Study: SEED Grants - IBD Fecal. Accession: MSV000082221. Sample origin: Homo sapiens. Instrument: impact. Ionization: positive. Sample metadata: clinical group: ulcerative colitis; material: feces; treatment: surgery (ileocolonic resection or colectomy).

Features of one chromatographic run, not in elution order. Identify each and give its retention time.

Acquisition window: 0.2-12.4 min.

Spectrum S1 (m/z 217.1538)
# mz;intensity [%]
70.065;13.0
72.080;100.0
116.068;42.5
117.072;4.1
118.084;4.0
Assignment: Likely formula C10H20N2O3 ([M+H]+, ion C10H21N2O3+). Likely class: Carboxylic acids and derivatives. Observed at 0.45 min.
Possible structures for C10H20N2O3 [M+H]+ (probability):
  Valylvaline, CC(C)C(N)C(=O)NC(C(=O)O)C(C)C, p=0.16
  something else, p=0.84
Assigned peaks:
  118.084 = C5H12NO2+ loss of C5H9NO
  116.068 = C5H10NO2+
  72.080 = C4H10N+
  70.065 = C4H8N+

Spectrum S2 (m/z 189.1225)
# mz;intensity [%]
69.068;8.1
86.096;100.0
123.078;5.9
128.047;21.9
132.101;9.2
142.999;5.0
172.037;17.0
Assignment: Likely formula C8H16N2O3 ([M+H]+, ion C8H17N2O3+). Likely class: Carboxylic acids and derivatives. Observed at 0.56 min.
Possible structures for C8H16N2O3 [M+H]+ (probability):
  Gly-Ile, CCC(C)C(NC(=O)CN)C(=O)O, p=0.16
  H-Gly-NLE-OH, CCCCC(NC(=O)CN)C(=O)O, p=0.05
  Gly-Leu, CC(C)CC(NC(=O)CN)C(=O)O, p=0.05
  something else, p=0.74
Assigned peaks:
  132.101 = C6H14NO2+ loss of C2H3NO
  86.096 = C5H12N+

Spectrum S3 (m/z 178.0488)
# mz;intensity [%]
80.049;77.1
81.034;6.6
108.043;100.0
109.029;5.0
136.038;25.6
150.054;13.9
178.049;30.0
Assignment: Composition C9H8NO3+; not identified further. Likely class: Benzene and substituted derivatives. Observed at 1.52 min.
Assigned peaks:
  178.049 = C9H8NO3+ precursor
  150.054 = C8H8NO2+ loss of CO
  136.038 = C7H6NO2+ loss of C2H2O
  108.043 = C6H6NO+ loss of C3H2O2
  81.034 = C5H5O+ loss of C4H3NO2
  80.049 = C5H6N+ loss of C4H2O3

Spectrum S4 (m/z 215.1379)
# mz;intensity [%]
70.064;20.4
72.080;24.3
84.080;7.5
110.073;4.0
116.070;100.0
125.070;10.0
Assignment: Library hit: Valylproline; C10H18N2O3; [M+H]+; CC(C)C(N)C(=O)N1CCCC1C(=O)O. Class: Organic acids and derivatives / Carboxylic acids and derivatives. Observed at 0.42 min.
Assigned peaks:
  125.070 = C6H9N2O+ loss of C4H10O2
  116.070 = C5H10NO2+ from *N1CCCC1C(=O)O
  84.080 = C5H10N+
  72.080 = C4H10N+ valine immonium
  70.064 = C4H8N+ pyrrolinium (proline/pyrrolidine immonium)

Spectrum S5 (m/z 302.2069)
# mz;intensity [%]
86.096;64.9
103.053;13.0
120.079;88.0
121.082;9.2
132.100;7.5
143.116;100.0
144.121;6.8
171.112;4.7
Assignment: Likely formula C14H27N3O4 ([M+H]+, ion C14H28N3O4+). Observed at 2.99 min.
Possible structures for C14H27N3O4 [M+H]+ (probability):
  Gly-Ile-Ile, CCC(C)C(NC(=O)C(NC(=O)CN)C(C)CC)C(=O)O, p=0.17
  Gly-Leu-Ile, CCC(C)C(NC(=O)C(CC(C)C)NC(=O)CN)C(=O)O, p=0.05
  Gly-Ile-Leu, CCC(C)C(NC(=O)CN)C(=O)NC(CC(C)C)C(=O)O, p=0.04
  something else, p=0.74
Assigned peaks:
  171.112 = C8H15N2O2+
  143.116 = C7H15N2O+
  132.100 = C6H14NO2+
  120.079 = C8H10N+
  103.053 = C8H7+
  86.096 = C5H12N+

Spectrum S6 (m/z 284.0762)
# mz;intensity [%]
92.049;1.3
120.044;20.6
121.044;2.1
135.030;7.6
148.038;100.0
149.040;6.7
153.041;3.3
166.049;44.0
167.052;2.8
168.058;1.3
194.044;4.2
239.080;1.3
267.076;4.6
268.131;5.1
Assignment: Likely formula C12H13NO7 ([M+H]+, ion C12H14NO7+). Observed at 2.52 min.
Assigned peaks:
  194.044 = C9H8NO4+ loss of C3H6O3
  166.049 = C8H8NO3+
  148.038 = C8H6NO2+
  120.044 = C7H6NO+

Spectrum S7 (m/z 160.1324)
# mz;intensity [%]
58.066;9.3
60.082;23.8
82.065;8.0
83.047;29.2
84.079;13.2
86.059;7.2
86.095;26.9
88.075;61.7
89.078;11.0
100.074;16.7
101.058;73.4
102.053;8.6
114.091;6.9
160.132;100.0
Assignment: Composition C8H18NO2+; not identified further. Observed at 0.26 min.
Assigned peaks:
  160.132 = C8H18NO2+ precursor
  114.091 = C6H12NO+ loss of C2H6O
  102.053 = C4H8NO2+ loss of C4H10
  101.058 = C5H9O2+ loss of C3H9N
  100.074 = C5H10NO+ loss of C3H8O
  88.075 = C4H10NO+ loss of C4H8O
  86.095 = C5H12N+ loss of C3H6O2
  86.059 = C4H8NO+ loss of C4H10O
  84.079 = C5H10N+ loss of C3H8O2
  83.047 = C5H7O+ loss of C3H11NO
  82.065 = C5H8N+ loss of C3H10O2
  58.066 = C3H8N+

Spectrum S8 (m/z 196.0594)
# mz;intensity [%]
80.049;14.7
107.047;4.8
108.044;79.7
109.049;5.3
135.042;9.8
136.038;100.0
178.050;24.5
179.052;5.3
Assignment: [M+H]+ of C9H9NO4: N-Acetyl Mesalazine, CC(=O)Nc1ccc(O)c(C(=O)O)c1, or an isomer much like it. Likely class: Benzene and substituted derivatives. Observed at 2.08 min.
Possible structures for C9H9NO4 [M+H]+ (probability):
  N-Acetyl Mesalazine, CC(=O)Nc1ccc(O)c(C(=O)O)c1, p=0.49
  something else, p=0.51
Assigned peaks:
  178.050 = C9H8NO3+ loss of H2O
  136.038 = C7H6NO2+ loss of C2H4O2
  108.044 = C6H6NO+ loss of C3H4O3
  107.047 = C7H7O+ loss of C2H3NO3
  80.049 = C5H6N+

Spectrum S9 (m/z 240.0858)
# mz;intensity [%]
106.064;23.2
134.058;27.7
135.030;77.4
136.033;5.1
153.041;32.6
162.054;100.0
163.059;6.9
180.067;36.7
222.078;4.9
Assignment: Likely formula C11H13NO5 ([M+H]+, ion C11H14NO5+). Likely class: Carboxylic acids and derivatives. Observed at 2.96 min.
Assigned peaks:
  162.054 = C9H8NO2+ loss of C2H6O3
  134.058 = C8H8NO+
  106.064 = C7H8N+

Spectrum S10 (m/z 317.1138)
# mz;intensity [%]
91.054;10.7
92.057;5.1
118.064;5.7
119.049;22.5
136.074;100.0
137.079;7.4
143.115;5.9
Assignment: Likely formula C16H16N2O5 ([M+H]+, ion C16H17N2O5+). Likely class: Carboxylic acids and derivatives. Observed at 2.26 min.
Possible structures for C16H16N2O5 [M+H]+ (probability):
  NC(Cc1ccc(O)cc1)C(=O)Nc1ccc(O)c(C(=O)O)c1 (in silico), p=0.20
  something else, p=0.80
Assigned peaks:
  136.074 = C8H10NO+
  119.049 = C8H7O+
  118.064 = C8H8N+
  91.054 = C7H7+

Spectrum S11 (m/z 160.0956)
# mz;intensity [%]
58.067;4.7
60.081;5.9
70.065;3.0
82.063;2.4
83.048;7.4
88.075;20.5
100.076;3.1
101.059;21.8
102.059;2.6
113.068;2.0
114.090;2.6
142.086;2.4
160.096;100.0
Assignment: Likely formula C7H13NO3 ([M+H]+, ion C7H14NO3+). Observed at 0.25 min.
Possible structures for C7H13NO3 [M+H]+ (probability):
  C2:0 N-Acyl 5-aminovaleric acid, CC(=O)NCCCCC(=O)O, p=0.29
  something else, p=0.71
Assigned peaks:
  160.096 = C7H14NO3+ precursor
  142.086 = C7H12NO2+ loss of H2O
  114.090 = C6H12NO+ loss of CH2O2
  101.059 = C5H9O2+ loss of C2H5NO
  100.076 = C5H10NO+ loss of C2H4O2
  88.075 = C4H10NO+ loss of C3H4O2
  83.048 = C5H7O+ loss of C2H7NO2
  82.063 = C5H8N+ loss of C2H6O3
  70.065 = C4H8N+ loss of C3H6O3
  60.081 = C3H10N+

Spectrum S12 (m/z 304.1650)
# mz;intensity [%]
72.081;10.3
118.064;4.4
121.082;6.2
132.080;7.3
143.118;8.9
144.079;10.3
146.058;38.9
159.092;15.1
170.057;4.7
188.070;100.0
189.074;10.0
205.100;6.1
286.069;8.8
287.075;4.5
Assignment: Likely formula C16H21N3O3 ([M+H]+, ion C16H22N3O3+). Likely class: Carboxylic acids and derivatives. Observed at 3.13 min.
Possible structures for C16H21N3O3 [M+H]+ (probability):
  Val-trp, CC(C)C(N)C(=O)NC(Cc1c[nH]c2ccccc12)C(=O)O, p=0.30
  2-(2-aminopentanoylamino)-3-(1H-indol-3-yl)propanoic acid, CCCC(N)C(=O)NC(Cc1c[nH]c2ccccc12)C(=O)O, p=0.07
  tryptophylvaline, CC(C)C(NC(=O)C(N)Cc1c[nH]c2ccccc12)C(=O)O, p=0.04
  something else, p=0.59
Assigned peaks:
  188.070 = C11H10NO2+
  159.092 = C10H11N2+
  146.058 = C9H8NO+
  144.079 = C10H10N+
  143.118 = C7H15N2O+
  132.080 = C9H10N+
  118.064 = C8H8N+
  72.081 = C4H10N+
